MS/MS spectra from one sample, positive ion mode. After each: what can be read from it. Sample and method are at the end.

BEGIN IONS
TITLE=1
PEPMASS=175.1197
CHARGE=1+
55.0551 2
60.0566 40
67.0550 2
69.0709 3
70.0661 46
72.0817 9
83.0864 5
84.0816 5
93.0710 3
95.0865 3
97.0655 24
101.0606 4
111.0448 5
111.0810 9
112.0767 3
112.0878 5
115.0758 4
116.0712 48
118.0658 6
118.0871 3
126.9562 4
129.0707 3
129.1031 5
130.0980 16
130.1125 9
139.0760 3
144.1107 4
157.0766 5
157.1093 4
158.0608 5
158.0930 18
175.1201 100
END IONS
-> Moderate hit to Arginine, N=C(N)NCCCC(N)C(=O)O; C6H14N4O2 as [M+H]+. The formula is firmer than the structure. It comes off at 528 s.
Peak assignments: 175.1201 C6H15N4O2+ (precursor); 158.0930 C6H12N3O2+ (NH3 lost); 157.1093 C6H13N4O+ (H2O lost); 130.0980 C5H12N3O+ (CH3NO lost); 116.0712 C5H10NO2+ (CH5N3 lost); 112.0878 C5H10N3+ (CH5NO2 lost); 72.0817 C4H10N+; 70.0661 C4H8N+

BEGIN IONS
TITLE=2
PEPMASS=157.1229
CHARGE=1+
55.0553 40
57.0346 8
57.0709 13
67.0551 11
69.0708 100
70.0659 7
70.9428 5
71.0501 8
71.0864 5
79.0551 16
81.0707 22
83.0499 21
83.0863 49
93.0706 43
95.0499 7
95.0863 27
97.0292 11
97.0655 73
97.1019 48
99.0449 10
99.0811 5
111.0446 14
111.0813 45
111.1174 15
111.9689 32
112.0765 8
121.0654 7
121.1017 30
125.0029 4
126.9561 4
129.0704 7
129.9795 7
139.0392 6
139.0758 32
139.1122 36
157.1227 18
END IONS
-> C9H17O2+; most likely C9H16O2 as [M+H]+. No structure assigned. It comes off at 526 s.
Peak assignments: 157.1227 C9H17O2+ (precursor); 139.1122 C9H15O+ (H2O lost); 121.1017 C9H13+ (2 H2O lost); 111.1174 C8H15+ (CH2O2 lost); 111.0813 C7H11O+ (C2H6O lost); 99.0811 C6H11O+ (C3H6O lost); 99.0449 C5H7O2+ (C4H10 lost); 97.1019 C7H13+ (C2H4O2 lost); 97.0655 C6H9O+ (C3H8O lost); 95.0863 C7H11+ (C2H6O2 lost); 95.0499 C6H7O+ (C3H10O lost); 93.0706 C7H9+ (C2H8O2 lost); 83.0863 C6H11+ (C3H6O2 lost); 83.0499 C5H7O+ (C4H10O lost); 81.0707 C6H9+ (C3H8O2 lost); 79.0551 C6H7+ (C3H10O2 lost); 71.0864 C5H11+ (C4H6O2 lost); 71.0501 C4H7O+ (C5H10O lost); 69.0708 C5H9+ (C4H8O2 lost); 67.0551 C5H7+ (C4H10O2 lost); 57.0709 C4H9+; 57.0346 C3H5O+; 55.0553 C4H7+

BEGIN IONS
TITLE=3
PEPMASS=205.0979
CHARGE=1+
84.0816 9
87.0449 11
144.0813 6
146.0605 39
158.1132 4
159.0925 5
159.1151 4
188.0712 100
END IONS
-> [M+H]+, C11H12N2O2, c1ccc2c(CC(N)C(=O)O)c[nH]c2c1, Tryptophan [level 2] Ambiguous: O=C(O)CNCc1c[nH]c2ccccc12 fits too. It comes off at 523 s.
Peak assignments: 188.0712 C11H10NO2+ (NH3 lost); 159.0925 C10H11N2+ (CH2O2 lost); 146.0605 C9H8NO+ (C2H5NO lost); 144.0813 C10H10N+ (CH3NO2 lost)

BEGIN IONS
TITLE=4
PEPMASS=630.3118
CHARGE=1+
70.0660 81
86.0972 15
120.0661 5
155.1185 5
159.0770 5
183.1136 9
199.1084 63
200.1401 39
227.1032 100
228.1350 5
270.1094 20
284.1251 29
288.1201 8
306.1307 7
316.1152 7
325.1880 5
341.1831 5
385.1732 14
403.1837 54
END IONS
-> C26H44N7O11+; most likely C26H43N7O11 as [M+H]+. No structure assigned. It comes off at 529 s.
Peak assignments: 403.1837 C16H27N4O8+; 288.1201 C11H18N3O6+; 284.1251 C12H18N3O5+; 270.1094 C11H16N3O5+; 228.1350 C10H18N3O3+; 227.1032 C10H15N2O4+; 200.1401 C9H18N3O2+; 199.1084 C9H15N2O3+; 183.1136 C9H15N2O2+; 159.0770 C6H11N2O3+; 155.1185 C8H15N2O+; 120.0661 C4H10NO3+; 86.0972 C5H12N+; 70.0660 C4H8N+

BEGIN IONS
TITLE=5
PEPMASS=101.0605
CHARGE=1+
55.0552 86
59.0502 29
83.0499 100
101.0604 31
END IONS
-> C5H9O2+; most likely C5H8O2 as [M+H]+. No structure assigned. It comes off at 528 s.
Ranked candidates for C5H8O2 [M+H]+: 5-valerolactone, O=C1CCCCO1 47%; pent-2-enoic acid, CCC=CC(=O)O 9%; 4-ethyloxetan-2-one, CCC1CC(=O)O1 5%; none of these 39%
Peak assignments: 101.0604 C5H9O2+ (precursor); 83.0499 C5H7O+ (H2O lost); 59.0502 C3H7O+ (C2H2O lost); 55.0552 C4H7+ (CH2O2 lost)

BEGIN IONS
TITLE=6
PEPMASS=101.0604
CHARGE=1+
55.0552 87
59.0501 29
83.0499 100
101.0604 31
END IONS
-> C5H9O2+; most likely C5H8O2 as [M+H]+. No structure assigned. Class: Lactones. It comes off at 512 s.
Ranked candidates for C5H8O2 [M+H]+: 5-valerolactone, O=C1CCCCO1 47%; pent-2-enoic acid, CCC=CC(=O)O 9%; 4-ethyloxetan-2-one, CCC1CC(=O)O1 5%; none of these 39%
Peak assignments: 101.0604 C5H9O2+ (precursor); 83.0499 C5H7O+ (H2O lost); 59.0501 C3H7O+ (C2H2O lost); 55.0552 C4H7+ (CH2O2 lost)

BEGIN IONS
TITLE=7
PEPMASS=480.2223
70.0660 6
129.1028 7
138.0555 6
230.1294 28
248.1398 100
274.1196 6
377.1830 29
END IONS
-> Unknown. It comes off at 528 s.

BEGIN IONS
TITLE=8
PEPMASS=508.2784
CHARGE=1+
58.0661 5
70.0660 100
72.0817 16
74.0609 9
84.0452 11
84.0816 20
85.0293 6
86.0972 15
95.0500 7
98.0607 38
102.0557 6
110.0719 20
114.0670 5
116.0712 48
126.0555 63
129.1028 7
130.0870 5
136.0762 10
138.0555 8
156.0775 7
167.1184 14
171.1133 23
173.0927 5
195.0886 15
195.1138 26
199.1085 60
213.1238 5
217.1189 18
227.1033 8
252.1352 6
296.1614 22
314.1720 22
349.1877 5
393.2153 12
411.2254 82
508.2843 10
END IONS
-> C24H38N5O7+; most likely C24H37N5O7 as [M+H]+. No structure assigned. It comes off at 515 s.
Ranked candidates for C24H37N5O7 [M+H]+: CC(O)C(NC(=O)C1CCCN1C(=O)C1CCCN1C(=O)C1CCCN1)C(=O)N1CCCC1C(=O)O (in silico) 13%; CC(O)C(NC(=O)C1CCCN1C(=O)C1CCCN1)C(=O)N1CCCC1C(=O)N1CCCC1C(=O)O 10%; none of these 77%
Peak assignments: 508.2843 C24H38N5O7+ (precursor); 411.2254 C19H31N4O6+ (C5H7NO lost); 393.2153 C19H29N4O5+; 349.1877 C17H25N4O4+; 314.1720 C14H24N3O5+; 296.1614 C14H22N3O4+; 252.1352 C12H18N3O3+; 227.1033 C10H15N2O4+; 217.1189 C9H17N2O4+; 213.1238 C10H17N2O3+; 199.1085 C9H15N2O3+; 195.1138 C10H15N2O2+; 195.0886 C8H11N4O2+; 173.0927 C7H13N2O3+; 171.1133 C8H15N2O2+; 167.1184 C9H15N2O+; 156.0775 C6H10N3O2+; 138.0555 C7H8NO2+; 136.0762 C8H10NO+; 130.0870 C6H12NO2+; 129.1028 C6H13N2O+; 126.0555 C6H8NO2+; 116.0712 C5H10NO2+; 114.0670 C4H8N3O+; 110.0719 C5H8N3+; 102.0557 C4H8NO2+; 98.0607 C5H8NO+; 95.0500 C6H7O+; 86.0972 C5H12N+; 85.0293 C4H5O2+; 84.0816 C5H10N+; 84.0452 C4H6NO+; 74.0609 C3H8NO+; 72.0817 C4H10N+; 70.0660 C4H8N+; 58.0661 C3H8N+

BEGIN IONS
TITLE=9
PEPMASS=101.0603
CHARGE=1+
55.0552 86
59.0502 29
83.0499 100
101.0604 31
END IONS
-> C5H9O2+; most likely C5H8O2 as [M+H]+. No structure assigned. Class: Lactones. It comes off at 544 s.
Ranked candidates for C5H8O2 [M+H]+: 5-valerolactone, O=C1CCCCO1 24%; pent-2-enoic acid, CCC=CC(=O)O 9%; 4-ethyloxetan-2-one, CCC1CC(=O)O1 5%; none of these 62%
Peak assignments: 101.0604 C5H9O2+ (precursor); 83.0499 C5H7O+ (H2O lost); 59.0502 C3H7O+ (C2H2O lost); 55.0552 C4H7+ (CH2O2 lost)

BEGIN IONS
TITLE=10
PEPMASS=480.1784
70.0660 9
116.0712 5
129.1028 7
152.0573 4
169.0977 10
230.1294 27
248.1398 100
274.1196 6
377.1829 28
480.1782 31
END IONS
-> No confident match or formula. It comes off at 533 s.

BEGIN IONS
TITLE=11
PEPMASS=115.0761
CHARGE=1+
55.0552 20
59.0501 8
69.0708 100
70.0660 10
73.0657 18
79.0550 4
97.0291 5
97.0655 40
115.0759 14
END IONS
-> C6H11O2+; most likely C6H10O2 as [M+H]+. No structure assigned. Class: Lactones. It comes off at 514 s.
Peak assignments: 115.0759 C6H11O2+ (precursor); 97.0655 C6H9O+ (H2O lost); 79.0550 C6H7+ (2 H2O lost); 73.0657 C4H9O+ (C2H2O lost); 69.0708 C5H9+ (CH2O2 lost); 59.0501 C3H7O+ (C3H4O lost); 55.0552 C4H7+ (C2H4O2 lost)

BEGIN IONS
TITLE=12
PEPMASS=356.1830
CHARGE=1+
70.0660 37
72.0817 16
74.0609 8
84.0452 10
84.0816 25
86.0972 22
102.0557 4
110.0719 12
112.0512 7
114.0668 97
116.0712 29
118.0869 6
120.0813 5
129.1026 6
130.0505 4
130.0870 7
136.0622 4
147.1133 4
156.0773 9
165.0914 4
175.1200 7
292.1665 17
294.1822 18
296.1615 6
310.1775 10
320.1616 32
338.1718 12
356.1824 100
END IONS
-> Ion formula C16H26N3O6+; adduct and structure open. It comes off at 515 s.
Peak assignments: 356.1824 C16H26N3O6+ (precursor); 338.1718 C16H24N3O5+ (H2O lost); 320.1616 C16H22N3O4+ (2 H2O lost); 310.1775 C15H24N3O4+ (CH2O2 lost); 296.1615 C14H22N3O4+ (C2H4O2 lost); 294.1822 C15H24N3O3+ (CH2O3 lost); 292.1665 C15H22N3O3+ (CH2O2 + H2O lost); 165.0914 C10H13O2+; 156.0773 C6H10N3O2+; 147.1133 C6H15N2O2+; 130.0870 C6H12NO2+; 130.0505 C5H8NO3+; 129.1026 C6H13N2O+; 120.0813 C8H10N+; 118.0869 C5H12NO2+; 114.0668 C4H8N3O+; 112.0512 C4H6N3O+; 110.0719 C5H8N3+; 102.0557 C4H8NO2+; 86.0972 C5H12N+; 84.0816 C5H10N+; 84.0452 C4H6NO+; 74.0609 C3H8NO+; 72.0817 C4H10N+; 70.0660 C4H8N+

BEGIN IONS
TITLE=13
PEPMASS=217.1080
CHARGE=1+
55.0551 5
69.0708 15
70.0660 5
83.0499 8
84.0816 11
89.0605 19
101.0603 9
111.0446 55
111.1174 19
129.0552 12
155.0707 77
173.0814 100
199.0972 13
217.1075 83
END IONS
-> Level 4: C10H16O5 | [M+H]+. It comes off at 514 s.
Peak assignments: 217.1075 C10H17O5+ (precursor); 199.0972 C10H15O4+ (H2O lost); 173.0814 C8H13O4+ (C2H4O lost); 155.0707 C8H11O3+ (C2H6O2 lost); 129.0552 C6H9O3+ (C4H8O2 lost); 111.1174 C8H15+; 111.0446 C6H7O2+; 101.0603 C5H9O2+; 89.0605 C4H9O2+; 83.0499 C5H7O+; 69.0708 C5H9+; 55.0551 C4H7+

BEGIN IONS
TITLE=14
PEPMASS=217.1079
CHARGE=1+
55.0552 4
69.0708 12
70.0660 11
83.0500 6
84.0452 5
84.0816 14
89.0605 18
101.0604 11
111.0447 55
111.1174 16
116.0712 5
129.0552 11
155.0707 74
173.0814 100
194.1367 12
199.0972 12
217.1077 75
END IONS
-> Formula C10H16O5 ([M+H]+), rings plus double bonds: 3. No structure assigned. It comes off at 530 s.
Peak assignments: 217.1077 C10H17O5+ (precursor); 199.0972 C10H15O4+ (H2O lost); 173.0814 C8H13O4+ (C2H4O lost); 155.0707 C8H11O3+ (C2H6O2 lost); 129.0552 C6H9O3+ (C4H8O2 lost); 111.1174 C8H15+; 111.0447 C6H7O2+; 101.0604 C5H9O2+; 89.0605 C4H9O2+; 83.0500 C5H7O+; 69.0708 C5H9+; 55.0552 C4H7+

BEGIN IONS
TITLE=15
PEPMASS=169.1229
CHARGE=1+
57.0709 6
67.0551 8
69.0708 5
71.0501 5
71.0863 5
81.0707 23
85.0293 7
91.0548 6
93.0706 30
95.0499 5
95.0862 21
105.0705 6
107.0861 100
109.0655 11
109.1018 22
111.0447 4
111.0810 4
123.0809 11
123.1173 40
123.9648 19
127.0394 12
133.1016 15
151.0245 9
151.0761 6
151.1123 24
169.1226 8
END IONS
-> C10H17O2+; most likely C10H16O2 as [M+H]+. No structure assigned. It comes off at 517 s.
Peak assignments: 169.1226 C10H17O2+ (precursor); 151.1123 C10H15O+ (H2O lost); 133.1016 C10H13+ (2 H2O lost); 123.1173 C9H15+ (CH2O2 lost); 123.0809 C8H11O+ (C2H6O lost); 111.0810 C7H11O+ (C3H6O lost); 111.0447 C6H7O2+ (C4H10 lost); 109.1018 C8H13+ (C2H4O2 lost); 109.0655 C7H9O+ (C3H8O lost); 107.0861 C8H11+ (C2H6O2 lost); 105.0705 C8H9+ (C2H8O2 lost); 95.0862 C7H11+ (C3H6O2 lost); 95.0499 C6H7O+ (C4H10O lost); 93.0706 C7H9+ (C3H8O2 lost); 91.0548 C7H7+ (C3H10O2 lost); 85.0293 C4H5O2+ (C6H12 lost); 81.0707 C6H9+ (C4H8O2 lost); 71.0863 C5H11+ (C5H6O2 lost); 71.0501 C4H7O+ (C6H10O lost); 69.0708 C5H9+; 67.0551 C5H7+; 57.0709 C4H9+

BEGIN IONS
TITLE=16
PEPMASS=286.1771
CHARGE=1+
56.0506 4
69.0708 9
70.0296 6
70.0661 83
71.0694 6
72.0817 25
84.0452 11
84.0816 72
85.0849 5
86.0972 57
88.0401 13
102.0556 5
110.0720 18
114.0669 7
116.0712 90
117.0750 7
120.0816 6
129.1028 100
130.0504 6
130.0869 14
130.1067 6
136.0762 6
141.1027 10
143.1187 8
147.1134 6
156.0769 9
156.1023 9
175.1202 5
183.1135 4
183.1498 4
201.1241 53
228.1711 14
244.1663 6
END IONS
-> C13H24N3O4+; most likely C13H23N3O4 as [M+H]+. No structure assigned. It comes off at 516 s.
Peak assignments: 244.1663 C11H22N3O3+ (C2H2O lost); 228.1711 C11H22N3O2+ (C2H2O2 lost); 201.1241 C9H17N2O3+ (C4H7NO lost); 183.1498 C10H19N2O+; 183.1135 C9H15N2O2+; 156.1023 C8H14NO2+; 156.0769 C6H10N3O2+; 147.1134 C6H15N2O2+; 143.1187 C7H15N2O+; 141.1027 C7H13N2O+; 136.0762 C8H10NO+; 130.0869 C6H12NO2+; 130.0504 C5H8NO3+; 129.1028 C6H13N2O+; 120.0816 C8H10N+; 116.0712 C5H10NO2+; 114.0669 C4H8N3O+; 110.0720 C5H8N3+; 102.0556 C4H8NO2+; 88.0401 C3H6NO2+; 86.0972 C5H12N+; 84.0816 C5H10N+; 84.0452 C4H6NO+; 72.0817 C4H10N+; 70.0661 C4H8N+; 70.0296 C3H4NO+; 69.0708 C5H9+; 56.0506 C3H6N+

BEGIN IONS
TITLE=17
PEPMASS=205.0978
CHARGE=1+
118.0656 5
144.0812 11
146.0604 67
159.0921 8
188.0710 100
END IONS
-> [M+H]+, C11H12N2O2, NC(Cc1c[nH]c2ccccc12)C(=O)O, Tryptophan [level 2] Alternative with the same formula: O=C(O)CNCc1c[nH]c2ccccc12. It comes off at 555 s.
Peak assignments: 188.0710 C11H10NO2+ (NH3 lost); 159.0921 C10H11N2+ (CH2O2 lost); 146.0604 C9H8NO+ (C2H5NO lost); 144.0812 C10H10N+ (CH3NO2 lost); 118.0656 C8H8N+ (C3H5NO2 lost)

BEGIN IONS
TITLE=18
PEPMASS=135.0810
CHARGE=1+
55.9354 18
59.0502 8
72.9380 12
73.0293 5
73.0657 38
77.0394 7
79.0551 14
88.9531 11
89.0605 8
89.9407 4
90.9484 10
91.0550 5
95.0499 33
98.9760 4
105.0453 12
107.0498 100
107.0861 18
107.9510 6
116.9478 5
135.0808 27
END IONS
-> Ion formula C9H11O+; adduct and structure open. It comes off at 515 s.
Peak assignments: 135.0808 C9H11O+ (precursor); 107.0861 C8H11+ (CO lost); 107.0498 C7H7O+ (C2H4 lost); 95.0499 C6H7O+ (C3H4 lost); 91.0550 C7H7+ (C2H4O lost); 79.0551 C6H7+ (C3H4O lost); 77.0394 C6H5+ (C3H6O lost); 59.0502 C3H7O+ (C6H4 lost)

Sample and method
Organism: Mus musculus
Instrument: Q-Exactive
Study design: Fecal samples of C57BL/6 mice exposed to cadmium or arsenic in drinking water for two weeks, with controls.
Sample: method: nanoLC Q-Exactive positive DDA; material: feces; time: 2 weeks exposure; medium: drinking water; strain: C57BL/6
Study: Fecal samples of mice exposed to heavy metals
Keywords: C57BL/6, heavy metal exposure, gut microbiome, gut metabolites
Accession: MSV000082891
